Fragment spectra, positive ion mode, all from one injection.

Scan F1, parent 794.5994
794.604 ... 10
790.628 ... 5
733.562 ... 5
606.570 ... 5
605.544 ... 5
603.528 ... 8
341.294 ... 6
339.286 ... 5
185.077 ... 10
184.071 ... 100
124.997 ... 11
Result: Ion formula C46H85NO7P+; adduct and structure open. Class: Glycerophospholipids. Confidence 0.99. RT = 991 s

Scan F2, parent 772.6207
772.624 ... 15 <precursor>
770.605 ... 8
768.578 ... 5
761.600 ... 4
739.545 ... 7
577.526 ... 4 <C34H74O4P+>
433.222 ... 4
341.318 ... 7 <C25H41+>
340.292 ... 5
339.290 ... 11 <C21H39O3+>
195.006 ... 10
185.077 ... 16
184.074 ... 100
146.984 ... 5 <C4H4O4P+>
124.998 ... 6
Result: Ion C44H87NO7P+, likely [M+H]+ of C44H86NO7P; structure open. Class: Glycerophospholipids. Confidence 0.99. RT = 783 s

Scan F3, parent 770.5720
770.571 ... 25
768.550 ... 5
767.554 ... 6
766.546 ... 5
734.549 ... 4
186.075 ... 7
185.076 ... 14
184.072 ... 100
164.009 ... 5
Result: Ion formula C43H81NO8P+; adduct and structure open. Confidence 1.00. RT = 961 s

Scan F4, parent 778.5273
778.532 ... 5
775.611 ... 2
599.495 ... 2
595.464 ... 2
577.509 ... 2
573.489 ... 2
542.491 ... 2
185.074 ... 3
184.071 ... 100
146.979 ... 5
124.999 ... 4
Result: Ion formula C44H77NO8P+; adduct and structure open. Class: Glycerophospholipids. Confidence 1.00. RT = 941 s

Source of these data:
Organism: Homo sapiens
Instrument: maXis
Preparation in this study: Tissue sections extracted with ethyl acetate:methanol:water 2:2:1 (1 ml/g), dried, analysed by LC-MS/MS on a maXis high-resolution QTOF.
Clinical group: cystic fibrosis
Extract: ethyl acetate:methanol:water 2:2:1
Material: lung tissue
Project: Cystic Fibrosis Human lung tissue
